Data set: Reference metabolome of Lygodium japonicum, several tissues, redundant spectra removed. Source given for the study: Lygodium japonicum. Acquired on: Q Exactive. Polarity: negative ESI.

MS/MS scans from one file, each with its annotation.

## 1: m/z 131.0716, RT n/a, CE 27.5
68.9981 : 15 "C3HO2- loss of C3H10O", 69.0347 : 16 "C4H5O- loss of C2H6O2", 85.0297 : 13 "C4H5O2- loss of C2H6O", 85.0660 : 100 "C5H9O- loss of CH2O2", 87.0451 : 5 "C4H7O2- loss of C2H4O", 113.0610 : 4, 131.0715 : 31 "precursor"
Best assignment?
The ion is C6H11O3-. Estimated probability 1.00.

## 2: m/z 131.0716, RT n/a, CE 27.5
68.9983 : 7 "C3HO2- loss of C3H10O", 85.0296 : 5 "C4H5O2- loss of C2H6O", 85.0660 : 100 "C5H9O- loss of CH2O2", 86.0693 : 5, 131.0715 : 30 "precursor"
Best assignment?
The ion is C6H11O3-. Estimated probability 1.00.

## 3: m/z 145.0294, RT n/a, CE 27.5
117.0347 : 100 "C8H5O- loss of CO", 118.0379 : 8, 145.0297 : 32 "precursor"
What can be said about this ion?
Likely formula C9H6O2 ([M-H]-, ion C9H5O2-). Estimated probability 0.98.
Ranked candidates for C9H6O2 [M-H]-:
- 4-hydroxyinden-1-one, O=C1C=Cc2c(O)cccc21: 18%
- 2-hydroxyinden-1-one, O=C1C(O)=Cc2ccccc21: 10%
- Coumarin, O=c1ccc2ccccc2o1: 8%
- none of these: 64%

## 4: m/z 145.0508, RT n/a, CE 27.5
69.0345 : 4 "C4H5O- loss of C2H4O3", 71.0502 : 19 "C4H7O- loss of C2H2O3", 72.9931 : 14 "C2HO3- loss of C4H8O", 75.0087 : 4, 81.0347 : 81 "C5H5O- loss of CH2O2 + H2O", 82.0381 : 4, 84.0217 : 13, 99.0453 : 100 "C5H7O2- loss of CH2O2", 100.0487 : 5, 102.0562 : 12, 145.0508 : 49 "precursor"
Annotation?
The ion is C6H9O4-. Estimated probability 1.00.

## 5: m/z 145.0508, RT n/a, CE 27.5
55.0188 : 4, 69.0345 : 4, 71.0503 : 20 "C4H7O- loss of C2H2O3", 72.9931 : 12 "C2HO3- loss of C4H8O", 75.0089 : 4, 81.0346 : 90 "C5H5O- loss of CH2O2 + H2O", 82.0380 : 4, 84.0217 : 14, 99.0452 : 100 "C5H7O2- loss of CH2O2", 100.0488 : 4, 102.0562 : 10, 145.0507 : 38 "precursor"
Which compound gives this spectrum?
The ion is C6H9O4-. Estimated probability 1.00.

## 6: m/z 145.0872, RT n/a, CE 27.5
99.0817 : 100 "C6H11O- loss of CH2O2", 100.0850 : 5, 127.0767 : 3, 145.0872 : 24 "precursor"
Annotation?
The ion is C7H13O3-. Estimated probability 1.00.

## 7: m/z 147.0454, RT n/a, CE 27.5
55.9381 : 15, 68.9621 : 18, 103.0555 : 15 "C8H7- loss of CO2", 119.0502 : 24 "C8H7O- loss of CO", 147.0449 : 100 "precursor"
Identity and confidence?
The ion is C9H7O2-. Estimated probability 1.00.

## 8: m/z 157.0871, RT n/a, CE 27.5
59.0138 : 100 "C2H3O2- loss of C6H10O", 84.9929 : 4, 113.0612 : 6 "C6H9O2- loss of C2H4O", 130.0661 : 4, 157.0870 : 11 "precursor"
Best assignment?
The ion is C8H13O3-. Estimated probability 1.00.

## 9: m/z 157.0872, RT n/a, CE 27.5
57.0345 : 4, 84.9930 : 5 "C3HO3- loss of C5H12", 111.0817 : 100 "C7H11O- loss of CH2O2", 112.0851 : 5, 139.0773 : 5 "C8H11O2- loss of H2O", 157.0872 : 53 "precursor"
Identity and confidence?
The ion is C8H13O3-. Estimated probability 1.00.

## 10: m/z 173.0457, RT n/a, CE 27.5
59.0139 : 100 "C2H3O2-", 72.9932 : 11 "C2HO3-", 83.0503 : 5 "C5H7O- loss of C2H2O4", 85.0661 : 9 "C5H9O- loss of C2O4", 93.0346 : 10 "C6H5O- loss of CH4O4", 111.0087 : 4 "C5H3O3- loss of C2H6O2", 111.0453 : 18 "C6H7O2- loss of CH2O3", 129.0560 : 76 "C6H9O3- loss of CO2", 130.0592 : 3, 131.0827 : 3, 155.0352 : 18 "C7H7O4- loss of H2O", 173.0456 : 9 "precursor"
Identity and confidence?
Likely formula C7H10O5 ([M-H]-, ion C7H9O5-). Estimated probability 0.96.
Ranked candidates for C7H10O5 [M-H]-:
- 3,4,5-trihydroxycyclohex-2-ene-1-carboxylic acid, O=C(O)C1C=C(O)C(O)C(O)C1: 12%
- O=C1CCC(CC(O)C(=O)O)O1 (in silico): 9%
- 2-(3-oxopropyl)butanedioic acid, O=CCCC(CC(=O)O)C(=O)O: 5%
- none of these: 74%

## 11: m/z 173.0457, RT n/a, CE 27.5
57.0345 : 5 "C3H5O-", 59.0139 : 71 "C2H3O2-", 69.0346 : 5 "C4H5O-", 72.9931 : 84 "C2HO3-", 73.0295 : 6 "C3H5O2-", 83.0503 : 18 "C5H7O- loss of C2H2O4", 85.0660 : 15 "C5H9O- loss of C2O4", 93.0349 : 21 "C6H5O- loss of CH4O4", 99.0455 : 18 "C5H7O2- loss of C2H2O3", 111.0454 : 96 "C6H7O2- loss of CH2O3", 112.0489 : 4, 129.0559 : 50 "C6H9O3- loss of CO2", 131.0824 : 4, 137.0248 : 6 "C7H5O3- loss of 2 H2O", 155.0352 : 100 "C7H7O4- loss of H2O", 156.0385 : 4, 173.0462 : 15 "precursor"
What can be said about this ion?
The ion is C7H9O5-. Estimated probability 1.00.

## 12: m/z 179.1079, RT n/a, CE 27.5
59.0138 : 100 "C2H3O2-", 63.0240 : 15 "C5H3-", 65.0032 : 5 "C4HO-", 69.0345 : 3, 71.0139 : 21 "C3H3O2-", 73.0295 : 4, 83.0140 : 8 "C4H3O2- loss of C7H12", 85.0296 : 7 "C4H5O2- loss of C7H10", 87.0088 : 31, 89.0246 : 5, 94.0299 : 6, 99.0090 : 7, 101.0245 : 5, 107.0141 : 18, 107.0867 : 14 "C8H11- loss of C3H4O2", 108.0217 : 5, 117.0198 : 3, 121.0297 : 9 "C7H5O2- loss of C4H10", 125.0242 : 4, 135.0455 : 28 "C8H7O2- loss of C3H8", 135.0818 : 3, 135.1182 : 6 "C10H15- loss of CO2", 151.0039 : 21, 161.0459 : 14, 161.0970 : 5 "C11H13O- loss of H2O", 164.0116 : 5, 169.0143 : 9, 177.0927 : 3, 179.1079 : 28 "precursor"
Identity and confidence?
Likely formula C11H16O2 ([M-H]-, ion C11H15O2-). Estimated probability 0.97.
